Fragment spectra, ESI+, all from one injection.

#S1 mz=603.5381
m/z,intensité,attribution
95.086,42,C7H11+
97.102,29,C7H13+
109.102,28,C8H13+
111.118,13,C8H15+
121.102,28,C9H13+
135.118,29,C10H15+
149.134,15,C11H17+
247.244,17,C18H31+
265.254,34,C18H33O+
603.539,100,C39H71O4+ (precursor)
-> Ion formula C39H71O4+; adduct and structure open. Likely class: Glycerolipids. Retention time: 1414 s.

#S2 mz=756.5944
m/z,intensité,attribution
95.086,12,C7H11+
109.102,8,C8H13+
129.055,7,C6H9O3+
273.259,14,C20H33+
294.317,15,C20H40N+
337.275,7,C21H37O3+
365.307,100,C23H41O3+
367.323,6,C23H43O3+
392.294,20,C20H43NO4P+
393.339,11,C25H45O3+
-> Ion formula C43H83NO7P+; adduct and structure open. Likely class: Glycerophospholipids. Retention time: 1415 s.

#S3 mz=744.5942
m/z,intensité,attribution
95.086,5,C7H11+
184.075,9,C5H15NO4P+
266.286,5,C18H36N+
280.302,8,C19H38N+
339.292,8,C21H39O3+
353.308,18,C22H41O3+
364.264,8,C18H39NO4P+
367.323,100,C23H43O3+
378.279,13,C19H41NO4P+
381.339,57,C24H45O3+
-> Likely formula C42H82NO7P ([M+H]+, ion C42H83NO7P+). Likely class: Glycerophospholipids. Retention time: 1416 s.

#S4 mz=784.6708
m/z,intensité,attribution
95.086,21,C7H11+
146.983,49,
184.074,57,
264.270,59,C18H34N+
364.296,25,
391.322,52,C25H43O3+
392.328,100,
393.333,65,
579.581,20,
725.551,36,
-> Lipid: HexCer 18:1;O2/22:0 (C46H89NO8, [M+H]+). Retention time: 1420 s.

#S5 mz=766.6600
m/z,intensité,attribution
164.009,2,
252.270,12,C17H34N+
264.270,100,C18H34N+
282.281,11,C18H36NO+
340.359,3,
574.595,2,
586.596,3,
588.611,5,C40H78NO+
604.606,3,
723.533,2,
-> Likely formula C46H89NO8 ([M+H-H2O]+, ion C46H88NO7+). Likely class: Sphingolipids. Retention time: 1423 s.

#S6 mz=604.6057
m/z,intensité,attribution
95.086,2,
109.102,2,
121.102,2,
135.118,1,
236.239,5,C16H30N+
252.270,12,C17H34N+
264.270,100,C18H34N+
282.281,22,C18H36NO+
340.360,2,
586.597,2,
-> Fragments are those of a ceramide. Mass fits Cer 18:1;O2/22:0, C40H79NO3, as [M+H-H2O]+. Retention time: 1425 s.

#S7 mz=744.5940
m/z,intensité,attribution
184.074,34,C5H15NO4P+
280.301,11,C19H38N+
311.260,11,C19H35O3+
325.276,27,C20H37O3+
339.291,73,C21H39O3+
353.307,57,C22H41O3+
367.323,100,C23H43O3+
378.279,17,C19H41NO4P+
381.338,49,C24H45O3+
406.310,12,C21H45NO4P+
-> Likely formula C42H82NO7P ([M+H]+, ion C42H83NO7P+). Likely class: Glycerophospholipids. Retention time: 1426 s.

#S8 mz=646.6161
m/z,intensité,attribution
212.014,5,
238.277,4,
250.254,13,C17H32N+
262.254,100,C18H32N+
280.265,24,C18H34NO+
317.154,5,
324.036,7,
441.292,7,
628.400,5,
628.603,5,
-> Likely formula C42H79NO3 ([M+H]+, ion C42H80NO3+). Likely class: Fatty Acyls. Retention time: 1430 s.

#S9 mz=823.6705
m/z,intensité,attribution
640.650,8,
763.121,3,
763.775,51,
764.599,100,C43H84NNaO6P+ (loss of C3H9N)
765.369,25,
779.526,1,
-> [M+Na]+ of SM 41:1;O2, C46H93N2O6P. Retention time: 1439 s.

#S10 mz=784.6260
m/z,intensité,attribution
95.086,7,C7H11+
184.074,6,C5H15NO4P+
292.302,8,C20H38N+
311.260,10,C19H35O3+
339.291,76,C21H39O3+
367.323,16,C23H43O3+
390.279,15,C20H41NO4P+
395.354,100,C25H47O3+
421.370,9,C27H49O3+
446.343,11,C24H49NO4P+
-> [M+H]+ of PE O-40:3, C45H86NO7P. Retention time: 1446 s.

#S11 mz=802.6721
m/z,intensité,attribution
125.001,2,
167.981,5,
184.043,1,
184.075,100,C5H15NO4P+
184.099,2,
185.078,10,
185.991,2,
759.533,2,
-> [M+H]+ of PC O-38:1, C46H92NO7P (rule-based lipid annotation). Retention time: 1448 s.

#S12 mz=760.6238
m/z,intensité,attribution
184.075,100,C5H15NO4P+
339.292,6,C21H39O3+
340.295,9,
367.323,8,C23H43O3+
368.326,13,
369.330,8,
395.354,8,C25H47O3+
396.358,16,
397.360,11,
619.606,31,C41H79O3+
-> Ion formula C43H87NO7P+; adduct and structure open. Likely class: Glycerophospholipids. Retention time: 1454 s.

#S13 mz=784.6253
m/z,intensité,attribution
95.086,5,C7H11+
164.009,7,
294.317,8,C20H40N+
339.291,5,C21H39O3+
392.295,14,C20H43NO4P+
393.339,100,C25H45O3+
395.354,26,C25H47O3+
421.370,4,C27H49O3+
620.609,6,
740.568,7,
-> Likely formula C45H86NO7P ([M+H]+, ion C45H87NO7P+). Likely class: Glycerophospholipids. Retention time: 1455 s.

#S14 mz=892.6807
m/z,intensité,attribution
97.102,2,
146.983,100,C2H5NaO4P+
265.254,2,
349.349,3,
467.256,5,C23H41NaO6P+
551.350,2,
687.633,41,C45H83O4+
709.615,73,
833.608,21,C47H87NaO8P+ (loss of C3H9N)
892.677,11,C50H96NNaO8P+ (precursor)
-> Likely formula C50H96NO8P ([M+Na]+, ion C50H96NNaO8P+). Likely class: Glycerophospholipids. Retention time: 1460 s.

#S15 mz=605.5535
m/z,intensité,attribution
95.086,37,C7H11+
97.102,23,C7H13+
109.102,25,C8H13+
111.117,11,C8H15+
121.102,12,C9H13+
123.117,13,C9H15+
135.118,12,C10H15+
265.254,16,C18H33O+
267.270,8,C18H35O+
605.553,100,C39H73O4+ (precursor)
-> Likely formula C39H74O5 ([M+H-H2O]+, ion C39H73O4+). Likely class: Glycerolipids. Retention time: 1467 s.

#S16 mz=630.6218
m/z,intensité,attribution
95.086,1,
252.271,14,C17H34N+
264.229,2,
264.270,100,C18H34N+
264.319,1,
265.274,4,
282.281,23,C18H36NO+
612.612,2,
630.624,1,C42H80NO2+ (precursor)
-> ceramide; Cer 18:1;O2/24:1; C42H81NO3; [M+H-H2O]+. Retention time: 1476 s.

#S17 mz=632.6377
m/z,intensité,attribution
252.270,13,C17H34N+
253.273,6,
264.270,100,C18H34N+
265.273,43,
266.277,7,
282.281,27,C18H36NO+
283.284,11,
613.614,4,
614.623,3,
632.638,4,C42H82NO2+ (precursor)
-> ceramide; Cer 18:1;O2/24:0; C42H83NO3; [M+H-H2O]+. Retention time: 1479 s.

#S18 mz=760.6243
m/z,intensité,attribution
95.086,2,
125.000,1,
184.074,100,C5H15NO4P+
294.318,2,
313.276,9,C19H37O3+
364.263,2,
369.338,31,C23H45O3+
392.295,4,C20H43NO4P+
397.369,12,C25H49O3+
448.360,1,
-> Level 3: PC O-35:1 | C43H86NO7P | [M+H]+. Retention time: 1500 s.

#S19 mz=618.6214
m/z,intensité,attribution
238.255,6,C16H32N+
250.255,46,C17H32N+
252.270,13,C17H34N+
264.270,100,C18H34N+
264.323,1,
268.265,9,C17H34NO+
278.286,2,
282.281,20,C18H36NO+
354.375,3,
600.613,2,
-> [M+H-H2O]+ of Cer 41:1;O2, C41H81NO3 (rule-based lipid annotation). Retention time: 1506 s.

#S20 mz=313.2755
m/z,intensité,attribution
95.086,16,C7H11+
97.102,6,C7H13+
103.076,3,C5H11O2+
109.102,11,C8H13+
123.118,6,C9H15+
137.133,3,C10H17+
221.228,2,C16H29+ (loss of C3H8O3)
239.238,5,C16H31O+ (loss of C3H6O2)
257.249,15,C16H33O2+ (loss of C3H4O)
313.276,100,C19H37O3+ (precursor)
-> Ion formula C19H37O3+; adduct and structure open. Likely class: Glycerolipids. Retention time: 1518 s.

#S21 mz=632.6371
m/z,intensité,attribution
252.270,13,C17H34N+
264.270,100,C18H34N+
264.313,1,
282.281,23,C18H36NO+
368.391,3,
614.627,2,
-> Ion formula C42H82NO2+; adduct and structure open. Likely class: Sphingolipids. Retention time: 1526 s.

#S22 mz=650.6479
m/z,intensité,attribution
109.102,4,
121.102,3,
138.165,3,
252.270,15,C17H34N+
264.270,100,C18H34N+
282.281,25,C18H36NO+
338.343,14,C22H44NO+
339.347,5,
373.190,2,
616.502,2,
-> Level 3: Cer 18:1;O2/24:0 | C42H83NO3 | [M+H]+. Retention time: 1527 s.

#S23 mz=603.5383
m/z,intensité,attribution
95.086,46,C7H11+
97.102,30,C7H13+
109.102,31,C8H13+
111.117,15,C8H15+
121.102,28,C9H13+
135.118,29,C10H15+
149.133,16,C11H17+
247.243,15,C18H31+
265.254,41,C18H33O+
603.538,100,C39H71O4+ (precursor)
-> Ion formula C39H71O4+; adduct and structure open. Likely class: Glycerolipids. Retention time: 1534 s.

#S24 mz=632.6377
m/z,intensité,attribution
252.270,12,C17H34N+
264.235,1,
264.270,100,C18H34N+
264.318,2,
282.281,21,C18H36NO+
368.391,2,
614.628,1,
632.642,2,C42H82NO2+ (precursor)
-> Fragments are those of a ceramide. Mass fits Cer 18:1;O2/24:0, C42H83NO3, as [M+H-H2O]+. Retention time: 1535 s.

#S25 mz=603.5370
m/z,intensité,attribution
95.086,75,C7H11+
97.102,48,C7H13+
109.102,52,C8H13+
111.117,22,C8H15+
121.102,45,C9H13+
135.118,43,C10H15+
149.133,22,C11H17+
247.243,21,C18H31+
265.254,49,C18H33O+
603.538,100,C39H71O4+ (precursor)
-> Ion formula C39H71O4+; adduct and structure open. Likely class: Glycerolipids. Retention time: 1555 s.

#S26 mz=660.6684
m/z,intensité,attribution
121.102,1,
252.270,13,C17H34N+
264.221,1,
264.270,100,C18H34N+
280.301,2,
282.281,21,C18H36NO+
292.302,19,C20H38N+
310.312,3,
396.423,2,
642.660,2,
-> Level 3: Cer 18:1;O2/26:0 | C44H87NO3 | [M+H-H2O]+. Retention time: 1572 s.

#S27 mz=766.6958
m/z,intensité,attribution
95.086,22,C7H11+
109.102,16,C8H13+
211.207,17,C14H27O+
237.223,12,C16H29O+
467.412,43,C29H55O4+
493.428,50,C31H57O4+
495.444,66,C31H59O4+
521.460,100,C33H61O4+
549.491,62,C35H65O4+
577.523,13,C37H69O4+
-> Level 3: TG 44:1 | C47H88O6 | [M+NH4]+. Retention time: 1604 s.

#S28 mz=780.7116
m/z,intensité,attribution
95.086,40,C7H11+
109.102,32,C8H13+
481.428,43,C30H57O4+
495.443,55,C31H59O4+
507.443,77,C32H59O4+
509.459,62,C32H61O4+
521.459,59,C33H61O4+
535.475,100,C34H63O4+
549.489,22,C35H65O4+
563.506,54,C36H67O4+
-> Level 3: TG 45:1 | C48H90O6 | [M+NH4]+. Retention time: 1623 s.

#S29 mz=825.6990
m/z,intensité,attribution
521.460,9,C33H61O4+
543.441,8,C33H60NaO4+
547.475,4,C35H63O4+
549.491,11,C35H65O4+
550.494,2,
569.457,5,C35H62NaO4+
571.473,10,C35H64NaO4+
575.506,5,
597.489,6,C37H66NaO4+
825.699,100,C51H94NaO6+ (precursor)
-> Likely formula C51H94O6 ([M+Na]+, ion C51H94NaO6+). Likely class: Glycerolipids. Retention time: 1640 s.

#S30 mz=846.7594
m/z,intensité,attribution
95.086,15,C7H11+
97.102,9,C7H13+
109.102,11,C8H13+
121.102,12,C9H13+
135.118,12,C10H15+
237.223,17,C16H29O+
265.254,13,C18H33O+
547.475,74,C35H63O4+
575.507,100,C37H67O4+
603.538,10,C39H71O4+
-> triacylglycerol; TG 50:3; C53H96O6; [M+NH4]+. Retention time: 1640 s.

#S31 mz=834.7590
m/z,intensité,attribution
95.086,32,C7H11+
109.102,22,C8H13+
121.102,18,C9H13+
135.118,18,C10H15+
535.475,100,C34H63O4+
549.491,100,C35H65O4+
561.491,59,C36H65O4+
563.506,99,C36H67O4+
575.507,37,C37H67O4+
589.522,50,C38H69O4+
-> Lipid: TG 49:2 (C52H96O6, [M+NH4]+). Retention time: 1654 s.

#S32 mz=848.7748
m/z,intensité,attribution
95.086,19,C7H11+
97.102,11,C7H13+
109.102,14,C8H13+
265.254,20,C18H33O+
549.491,100,C35H65O4+
550.494,21,
575.507,41,C37H67O4+
577.522,44,C37H69O4+
578.526,10,
603.538,25,C39H71O4+
-> Level 3: TG 50:2 | C53H98O6 | [M+NH4]+. Retention time: 1666 s.

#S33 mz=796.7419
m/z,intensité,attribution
95.086,11,C7H11+
97.102,4,
109.102,8,C8H13+
123.118,5,C9H15+
137.133,3,
211.207,8,C14H27O+
239.239,13,C16H31O+
495.444,5,C31H59O4+
523.476,100,C33H63O4+
551.507,54,C35H67O4+
-> Lipid: TG 46:0 (C49H94O6, [M+NH4]+). Retention time: 1669 s.

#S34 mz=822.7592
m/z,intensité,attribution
95.086,15,C7H11+
109.102,11,C8H13+
219.212,8,C16H27+
237.223,9,C16H29O+
239.238,15,C16H31O+
313.275,20,C19H37O3+
523.475,22,C33H63O4+
549.491,100,C35H65O4+
551.506,66,C35H67O4+
577.522,21,C37H69O4+
-> [M+NH4]+ of TG 48:1, C51H96O6 (rule-based lipid annotation). Retention time: 1677 s.

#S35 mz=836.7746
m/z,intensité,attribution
95.086,31,C7H11+
109.102,23,C8H13+
123.118,15,C9H15+
265.254,15,C18H33O+
537.491,100,C34H65O4+
549.491,64,C35H65O4+
563.507,100,C36H67O4+
565.522,39,C36H69O4+
577.522,64,C37H69O4+
591.538,32,C38H71O4+
-> triacylglycerol; TG 49:1; C52H98O6; [M+NH4]+. Retention time: 1678 s.

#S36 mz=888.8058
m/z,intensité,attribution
95.086,16,C7H11+
97.102,10,C7H13+
109.102,11,C8H13+
121.102,11,C9H13+
135.118,11,C10H15+
265.254,18,C18H33O+
575.506,10,C37H67O4+
589.522,100,C38H69O4+
603.537,45,C39H71O4+
617.553,10,C40H73O4+
-> Level 3: TG 53:3 | C56H102O6 | [M+NH4]+. Retention time: 1680 s.

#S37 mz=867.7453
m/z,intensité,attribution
563.507,11,C36H67O4+
577.523,6,C37H69O4+
585.489,11,
589.522,6,C38H69O4+
591.538,2,
599.504,5,C37H68NaO4+
603.538,2,
611.505,6,C38H68NaO4+
625.520,2,C39H70NaO4+
867.746,100,C54H100NaO6+ (precursor)
-> Likely formula C54H100O6 ([M+Na]+, ion C54H100NaO6+). Likely class: Glycerolipids. Retention time: 1681 s.

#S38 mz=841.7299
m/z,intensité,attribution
537.491,5,C34H65O4+
549.491,3,C35H65O4+
551.506,3,C35H67O4+
559.473,5,C34H64NaO4+
563.506,13,C36H67O4+
573.488,3,C35H66NaO4+
577.522,5,
585.488,12,C36H66NaO4+
599.504,4,C37H68NaO4+
841.730,100,C52H98NaO6+ (precursor)
-> Likely formula C52H98O6 ([M+Na]+, ion C52H98NaO6+). Likely class: Glycerolipids. Retention time: 1682 s.

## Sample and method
Sample origin: Homo sapiens
Mass spectrometer: LTQ Orbitrap Velos
Material: cells
Treatment: viral protein NSP2 plasmid
Strain: HEK293T
Time: 48 h
Dataset: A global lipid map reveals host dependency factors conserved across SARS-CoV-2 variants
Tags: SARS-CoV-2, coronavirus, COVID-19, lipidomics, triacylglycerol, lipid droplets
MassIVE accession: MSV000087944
